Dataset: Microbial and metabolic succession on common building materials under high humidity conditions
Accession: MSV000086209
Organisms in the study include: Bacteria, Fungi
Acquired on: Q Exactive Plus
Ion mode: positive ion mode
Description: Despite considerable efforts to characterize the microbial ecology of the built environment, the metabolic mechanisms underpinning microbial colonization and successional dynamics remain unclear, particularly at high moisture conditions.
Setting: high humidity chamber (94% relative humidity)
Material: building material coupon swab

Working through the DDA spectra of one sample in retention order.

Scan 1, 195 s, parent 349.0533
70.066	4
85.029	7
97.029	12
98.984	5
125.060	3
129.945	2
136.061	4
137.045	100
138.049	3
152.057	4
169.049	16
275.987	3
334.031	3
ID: Likely formula C10H13N4O8P ([M+H]+, ion C10H14N4O8P+). Likely class: Purine nucleotides.
Assigned peaks: 85.029 C4H5O2+; 97.029 C5H5O2+; 98.984 H4O4P+
Candidates for C10H13N4O8P [M+H]+, with the chance of each: inosine 3'-monophosphate, O=P(O)(O)OC1C(CO)OC(n2cnc3c(O)ncnc32)C1O, p=0.29; Inosine-5'-monophosphate, O=c1nc[nH]c2c1ncn2C1OC(COP(=O)(O)O)C(O)C1O, p=0.21; Inosine 2'-phosphate, O=c1nc[nH]c2c1ncn2C1OC(CO)C(O)C1OP(=O)(O)O, p=0.07; other, p=0.43

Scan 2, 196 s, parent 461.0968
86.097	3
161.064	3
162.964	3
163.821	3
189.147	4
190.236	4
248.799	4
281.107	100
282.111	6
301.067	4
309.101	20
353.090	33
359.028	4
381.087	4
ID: Unknown.

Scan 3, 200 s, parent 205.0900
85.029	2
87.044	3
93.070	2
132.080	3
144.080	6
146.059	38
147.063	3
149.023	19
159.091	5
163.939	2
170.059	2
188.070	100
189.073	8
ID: Unassigned.

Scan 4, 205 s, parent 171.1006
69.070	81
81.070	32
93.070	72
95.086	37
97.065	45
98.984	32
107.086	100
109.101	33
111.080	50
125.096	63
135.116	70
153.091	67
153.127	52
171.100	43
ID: Composition C9H15O3+; not identified further.
Assigned peaks: 69.070 C5H9+ (C4H6O3 lost); 81.070 C6H9+ (C3H6O3 lost); 93.070 C7H9+ (C2H6O3 lost); 95.086 C7H11+ (C2H4O3 lost); 97.065 C6H9O+ (C3H6O2 lost); 107.086 C8H11+ (CH2O2 + H2O lost); 109.101 C8H13+ (CH2O3 lost); 111.080 C7H11O+ (C2H4O2 lost); 125.096 C8H13O+ (CH2O2 lost); 153.091 C9H13O2+ (H2O lost); 171.100 precursor

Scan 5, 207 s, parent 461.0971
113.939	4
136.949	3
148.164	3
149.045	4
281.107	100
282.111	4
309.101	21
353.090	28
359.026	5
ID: Unassigned.

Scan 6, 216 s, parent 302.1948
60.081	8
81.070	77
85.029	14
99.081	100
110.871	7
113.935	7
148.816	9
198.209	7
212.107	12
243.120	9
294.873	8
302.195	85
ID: Composition C15H28NO5+; not identified further.
Assigned peaks: 60.081 C3H10N+; 81.070 C6H9+; 85.029 C4H5O2+; 99.081 C6H11O+; 302.195 precursor

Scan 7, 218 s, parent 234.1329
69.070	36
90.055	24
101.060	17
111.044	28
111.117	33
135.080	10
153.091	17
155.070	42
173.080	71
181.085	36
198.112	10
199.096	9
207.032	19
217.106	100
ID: Composition C10H20NO5+; not identified further.
Assigned peaks: 69.070 C5H9+ (C5H11NO5 lost); 101.060 C5H9O2+ (C5H11NO3 lost); 111.044 C6H7O2+ (C4H13NO3 lost); 111.117 C8H15+ (C2H5NO5 lost); 135.080 C9H11O+ (CH9NO4 lost); 153.091 C9H13O2+ (CH7NO3 lost); 155.070 C8H11O3+ (C2H9NO2 lost); 173.080 C8H13O4+ (C2H7NO lost); 181.085 C10H13O3+ (2 H2O + NH3 lost); 198.112 C10H16NO3+ (2 H2O lost); 199.096 C10H15O4+ (H2O + NH3 lost); 217.106 C10H17O5+ (NH3 lost)

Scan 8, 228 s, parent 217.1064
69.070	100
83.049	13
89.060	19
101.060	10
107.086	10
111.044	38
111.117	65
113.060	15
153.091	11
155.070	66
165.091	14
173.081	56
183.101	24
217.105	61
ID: Not annotated.

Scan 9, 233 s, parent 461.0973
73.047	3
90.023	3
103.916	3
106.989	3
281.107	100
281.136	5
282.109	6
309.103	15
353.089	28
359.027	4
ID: Unknown.

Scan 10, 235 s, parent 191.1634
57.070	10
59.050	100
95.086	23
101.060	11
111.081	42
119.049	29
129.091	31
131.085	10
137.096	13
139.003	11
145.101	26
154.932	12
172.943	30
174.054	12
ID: Composition C10H23O3+; not identified further.
Assigned peaks: 57.070 C4H9+ (C6H14O3 lost); 59.050 C3H7O+ (C7H16O2 lost); 95.086 C7H11+ (C3H12O3 lost); 101.060 C5H9O2+ (C5H14O lost); 111.081 C7H11O+ (C3H12O2 lost); 129.091 C7H13O2+ (C3H10O lost)
Candidates for C10H22O3 [M+H]+, with the chance of each: 1-(1-butoxypropan-2-yloxy)propan-2-ol, CCCCOCC(C)OCC(C)O, p=0.11; CCOCCCC(OCC)OCC (in silico), p=0.03; other, p=0.86

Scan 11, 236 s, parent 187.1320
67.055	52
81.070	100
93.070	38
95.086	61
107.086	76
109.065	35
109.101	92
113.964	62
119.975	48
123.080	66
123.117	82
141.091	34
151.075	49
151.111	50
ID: Composition C10H19O3+; not identified further.
Assigned peaks: 67.055 C5H7+ (C5H12O3 lost); 81.070 C6H9+ (C4H10O3 lost); 93.070 C7H9+ (C3H10O3 lost); 95.086 C7H11+ (C3H8O3 lost); 107.086 C8H11+ (C2H8O3 lost); 109.065 C7H9O+ (C3H10O2 lost); 109.101 C8H13+ (C2H6O3 lost); 123.080 C8H11O+ (C2H8O2 lost); 123.117 C9H15+ (CH2O2 + H2O lost); 141.091 C8H13O2+ (C2H6O lost); 151.111 C10H15O+ (2 H2O lost)

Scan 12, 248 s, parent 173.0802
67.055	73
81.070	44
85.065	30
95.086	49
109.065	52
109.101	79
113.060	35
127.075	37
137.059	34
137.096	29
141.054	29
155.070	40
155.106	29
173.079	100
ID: Unassigned.

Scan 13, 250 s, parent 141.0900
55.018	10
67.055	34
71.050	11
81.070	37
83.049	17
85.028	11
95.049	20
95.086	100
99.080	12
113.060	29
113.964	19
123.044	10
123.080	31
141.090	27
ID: Likely formula C8H12O2 ([M+H]+, ion C8H13O2+).
Assigned peaks: 55.018 C3H3O+ (C5H10O lost); 67.055 C5H7+ (C3H6O2 lost); 71.050 C4H7O+ (C4H6O lost); 81.070 C6H9+ (C2H4O2 lost); 83.049 C5H7O+ (C3H6O lost); 85.028 C4H5O2+ (C4H8 lost); 95.049 C6H7O+ (C2H6O lost); 95.086 C7H11+ (CH2O2 lost); 99.080 C6H11O+ (C2H2O lost); 113.060 C6H9O2+ (C2H4 lost); 123.080 C8H11O+ (H2O lost); 141.090 precursor

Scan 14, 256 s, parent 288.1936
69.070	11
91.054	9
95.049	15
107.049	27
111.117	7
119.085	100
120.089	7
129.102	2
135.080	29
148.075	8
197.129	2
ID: Likely formula C18H22O2 ([M+NH4]+, ion C18H26NO2+). Likely class: Benzene and substituted derivatives.
Assigned peaks: 69.070 C5H9+; 91.054 C7H7+ (C11H19NO2 lost); 95.049 C6H7O+ (C12H19NO lost); 107.049 C7H7O+ (C11H19NO lost); 111.117 C8H15+ (C10H11NO2 lost); 119.085 C9H11+ (C9H15NO2 lost); 135.080 C9H11O+ (C9H15NO lost)
Candidates for C18H22O2 [M+NH4]+, with the chance of each: Dicumyl peroxide, CC(C)(OOC(C)(C)c1ccccc1)c1ccccc1, p=0.10; other, p=0.90

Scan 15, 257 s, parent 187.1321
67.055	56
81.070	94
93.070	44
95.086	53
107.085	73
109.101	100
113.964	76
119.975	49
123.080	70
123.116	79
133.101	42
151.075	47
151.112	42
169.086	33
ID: Likely formula C10H18O3 ([M+H]+, ion C10H19O3+).
Assigned peaks: 67.055 C5H7+ (C5H12O3 lost); 81.070 C6H9+ (C4H10O3 lost); 93.070 C7H9+ (C3H10O3 lost); 95.086 C7H11+ (C3H8O3 lost); 107.085 C8H11+ (C2H8O3 lost); 109.101 C8H13+ (C2H6O3 lost); 123.080 C8H11O+ (C2H8O2 lost); 123.116 C9H15+ (CH2O2 + H2O lost); 133.101 C10H13+ (3 H2O lost); 151.112 C10H15O+ (2 H2O lost)

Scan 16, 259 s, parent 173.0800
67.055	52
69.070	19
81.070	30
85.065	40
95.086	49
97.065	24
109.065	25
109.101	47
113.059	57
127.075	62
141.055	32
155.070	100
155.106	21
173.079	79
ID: Not annotated.

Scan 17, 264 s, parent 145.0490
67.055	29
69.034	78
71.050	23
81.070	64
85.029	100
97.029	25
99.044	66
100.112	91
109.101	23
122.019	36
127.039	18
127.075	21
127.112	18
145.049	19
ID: Composition C6H9O4+; not identified further.
Assigned peaks: 67.055 C5H7+ (CH2O4 lost); 69.034 C4H5O+ (C2H4O3 lost); 71.050 C4H7O+ (C2H2O3 lost); 85.029 C4H5O2+ (C2H4O2 lost); 97.029 C5H5O2+ (CH4O2 lost); 99.044 C5H7O2+ (CH2O2 lost); 127.039 C6H7O3+ (H2O lost); 145.049 precursor

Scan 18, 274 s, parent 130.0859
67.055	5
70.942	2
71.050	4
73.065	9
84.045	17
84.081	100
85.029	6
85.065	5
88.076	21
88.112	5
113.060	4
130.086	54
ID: Likely formula C6H11NO2 ([M+H]+, ion C6H12NO2+).
Assigned peaks: 67.055 C5H7+ (CH5NO2 lost); 71.050 C4H7O+ (C2H5NO lost); 73.065 C4H9O+ (C2H3NO lost); 84.045 C4H6NO+ (C2H6O lost); 84.081 C5H10N+ (CH2O2 lost); 85.029 C4H5O2+ (C2H7N lost); 85.065 C5H9O+ (CH3NO lost); 88.076 C4H10NO+ (C2H2O lost); 113.060 C6H9O2+ (NH3 lost); 130.086 precursor

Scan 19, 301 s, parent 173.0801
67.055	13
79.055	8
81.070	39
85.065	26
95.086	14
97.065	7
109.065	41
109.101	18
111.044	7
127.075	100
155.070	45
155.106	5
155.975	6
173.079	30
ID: Composition C8H13O4+; not identified further.
Assigned peaks: 67.055 C5H7+ (C3H6O4 lost); 79.055 C6H7+ (C2H6O4 lost); 81.070 C6H9+ (C2H4O4 lost); 85.065 C5H9O+ (C3H4O3 lost); 95.086 C7H11+ (CH2O4 lost); 97.065 C6H9O+ (C2H4O3 lost); 109.065 C7H9O+ (CH2O2 + H2O lost); 111.044 C6H7O2+ (C2H6O2 lost); 127.075 C7H11O2+ (CH2O2 lost); 155.070 C8H11O3+ (H2O lost); 173.079 precursor

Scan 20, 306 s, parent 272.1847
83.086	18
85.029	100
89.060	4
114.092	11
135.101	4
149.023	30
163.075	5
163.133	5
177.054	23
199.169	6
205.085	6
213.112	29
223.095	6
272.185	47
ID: Level 3: CAR 7:1 | C14H25NO4 | [M+H]+.
Assigned peaks: 83.086 C6H11+ (C8H15NO4 lost); 85.029 C4H5O2+ (C10H21NO2 lost); 114.092 C6H12NO+ (C8H14O3 lost); 135.101 C6H15O3+ (C8H11NO lost); 163.133 C8H19O3+ (C6H7NO lost); 199.169 C12H23O2+ (C2H3NO2 lost); 213.112 C11H17O4+ (C3H9N lost); 272.185 precursor

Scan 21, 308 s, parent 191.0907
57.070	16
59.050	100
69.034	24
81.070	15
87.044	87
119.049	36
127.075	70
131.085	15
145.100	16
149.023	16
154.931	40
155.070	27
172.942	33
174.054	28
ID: Likely formula C8H14O5 ([M+H]+, ion C8H15O5+).
Assigned peaks: 57.070 C4H9+ (C4H6O5 lost); 59.050 C3H7O+ (C5H8O4 lost); 69.034 C4H5O+ (C4H10O4 lost); 81.070 C6H9+ (C2H6O5 lost); 87.044 C4H7O2+ (C4H8O3 lost); 119.049 C8H7O+ (H8O4 lost); 127.075 C7H11O2+ (CH2O2 + H2O lost); 155.070 C8H11O3+ (2 H2O lost)

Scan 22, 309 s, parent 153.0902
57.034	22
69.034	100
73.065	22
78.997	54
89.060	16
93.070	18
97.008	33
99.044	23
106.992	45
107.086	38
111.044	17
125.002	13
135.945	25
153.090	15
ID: Composition C9H13O2+; not identified further.
Assigned peaks: 57.034 C3H5O+ (C6H8O lost); 69.034 C4H5O+ (C5H8O lost); 73.065 C4H9O+ (C5H4O lost); 93.070 C7H9+ (C2H4O2 lost); 99.044 C5H7O2+ (C4H6 lost); 107.086 C8H11+ (CH2O2 lost); 111.044 C6H7O2+ (C3H6 lost); 153.090 precursor

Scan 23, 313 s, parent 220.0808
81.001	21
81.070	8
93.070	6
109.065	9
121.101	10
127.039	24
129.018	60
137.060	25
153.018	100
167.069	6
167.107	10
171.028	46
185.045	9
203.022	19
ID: Likely formula C8H10O6 ([M+NH4]+, ion C8H14NO6+).
Assigned peaks: 81.070 C6H9+ (C2H5NO6 lost); 93.070 C7H9+ (CH5NO6 lost); 109.065 C7H9O+ (CH5NO5 lost); 127.039 C6H7O3+ (C2H7NO3 lost); 129.018 C5H5O4+ (C3H9NO2 lost); 153.018 C7H5O4+ (CH9NO2 lost); 171.028 C7H7O5+ (CH7NO lost); 185.045 C8H9O5+ (H2O + NH3 lost)
Candidates for C8H10O6 [M+NH4]+, with the chance of each: 7-methoxy-3,5,7-trioxoheptanoic acid, COC(=O)CC(=O)CC(=O)CC(=O)O, p=0.08; dimethyl 3,4-dioxohexanedioate, COC(=O)CC(=O)C(=O)CC(=O)OC, p=0.06; methyl 2-(4-hydroxy-3-methoxy-5-oxo-2H-furan-2-yl)acetate, COC(=O)CC1OC(=O)C(O)=C1OC, p=0.04; COC(=O)CC1(O)OC(=O)C=C1OC (in silico), p=0.03; other, p=0.79

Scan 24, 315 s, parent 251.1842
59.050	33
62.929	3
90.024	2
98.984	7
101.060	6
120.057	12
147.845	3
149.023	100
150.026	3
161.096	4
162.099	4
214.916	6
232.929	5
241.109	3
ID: No annotation.

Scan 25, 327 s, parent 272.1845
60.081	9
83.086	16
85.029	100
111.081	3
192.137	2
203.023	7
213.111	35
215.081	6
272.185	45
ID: Lipid: CAR 7:1 (C14H25NO4, [M+H]+).
Assigned peaks: 60.081 C3H10N+; 83.086 C6H11+ (C8H15NO4 lost); 85.029 C4H5O2+ (C10H21NO2 lost); 213.111 C11H17O4+ (C3H9N lost); 272.185 precursor

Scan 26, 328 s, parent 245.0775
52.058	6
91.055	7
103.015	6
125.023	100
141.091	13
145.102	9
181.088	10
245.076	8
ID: Likely formula C12H14O4 ([M+Na]+, ion C12H14NaO4+).
Assigned peaks: 91.055 C7H7+ (C5H7NaO4 lost); 103.015 C5H4NaO+ (C7H10O3 lost); 125.023 C6H5O3+ (C6H9NaO lost); 141.091 C8H13O2+ (C4HNaO2 lost); 245.076 precursor
Candidates for C12H14O4 [M+Na]+, with the chance of each: dimecrotic acid, COc1ccc(C(C)=CC(=O)O)c(OC)c1, p=0.11; other, p=0.89

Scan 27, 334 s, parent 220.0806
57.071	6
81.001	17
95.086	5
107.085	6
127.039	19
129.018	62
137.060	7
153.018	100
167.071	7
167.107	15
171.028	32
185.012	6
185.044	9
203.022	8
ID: Likely formula C8H10O6 ([M+NH4]+, ion C8H14NO6+).
Assigned peaks: 57.071 C4H9+ (C4H5NO6 lost); 95.086 C7H11+ (CH3NO6 lost); 127.039 C6H7O3+ (C2H7NO3 lost); 129.018 C5H5O4+ (C3H9NO2 lost); 153.018 C7H5O4+ (CH9NO2 lost); 171.028 C7H7O5+ (CH7NO lost); 185.044 C8H9O5+ (H2O + NH3 lost)
Candidates for C8H10O6 [M+NH4]+, with the chance of each: 7-methoxy-3,5,7-trioxoheptanoic acid, COC(=O)CC(=O)CC(=O)CC(=O)O, p=0.08; dimethyl 3,4-dioxohexanedioate, COC(=O)CC(=O)C(=O)CC(=O)OC, p=0.06; methyl 2-(4-hydroxy-3-methoxy-5-oxo-2H-furan-2-yl)acetate, COC(=O)CC1OC(=O)C(O)=C1OC, p=0.04; COC(=O)CC1(O)OC(=O)C=C1OC (in silico), p=0.03; other, p=0.79

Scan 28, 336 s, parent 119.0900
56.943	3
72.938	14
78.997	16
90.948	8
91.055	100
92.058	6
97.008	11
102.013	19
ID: Not annotated.

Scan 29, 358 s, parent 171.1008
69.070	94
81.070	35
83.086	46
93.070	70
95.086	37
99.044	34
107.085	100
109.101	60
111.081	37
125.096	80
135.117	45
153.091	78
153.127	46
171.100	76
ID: No annotation.

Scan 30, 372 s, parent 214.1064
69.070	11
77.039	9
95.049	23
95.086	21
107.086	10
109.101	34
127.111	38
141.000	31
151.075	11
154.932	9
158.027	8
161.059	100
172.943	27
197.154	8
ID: Likely formula C10H12O4 ([M+NH4]+, ion C10H16NO4+).
Assigned peaks: 69.070 C5H9+ (C5H7NO4 lost); 77.039 C6H5+ (C4H11NO4 lost); 95.049 C6H7O+ (C4H9NO3 lost); 95.086 C7H11+ (C3H5NO4 lost); 107.086 C8H11+ (C2H5NO4 lost); 109.101 C8H13+ (C2H3NO4 lost); 127.111 C8H15O+ (C2HNO3 lost); 151.075 C9H11O2+ (CH5NO2 lost); 161.059 C10H9O2+ (2 H2O + NH3 lost)

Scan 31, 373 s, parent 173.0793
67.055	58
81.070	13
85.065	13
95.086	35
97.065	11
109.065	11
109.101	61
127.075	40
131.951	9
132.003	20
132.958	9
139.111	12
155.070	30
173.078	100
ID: No annotation.

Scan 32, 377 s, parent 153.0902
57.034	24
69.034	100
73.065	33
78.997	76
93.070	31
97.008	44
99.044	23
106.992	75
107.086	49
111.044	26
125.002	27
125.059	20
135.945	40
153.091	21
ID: Composition C9H13O2+; not identified further.
Assigned peaks: 57.034 C3H5O+ (C6H8O lost); 69.034 C4H5O+ (C5H8O lost); 73.065 C4H9O+ (C5H4O lost); 93.070 C7H9+ (C2H4O2 lost); 99.044 C5H7O2+ (C4H6 lost); 107.086 C8H11+ (CH2O2 lost); 111.044 C6H7O2+ (C3H6 lost); 125.059 C7H9O2+ (C2H4 lost); 153.091 precursor

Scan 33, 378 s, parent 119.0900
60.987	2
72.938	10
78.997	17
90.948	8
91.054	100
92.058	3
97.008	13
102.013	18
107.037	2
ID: Unknown.
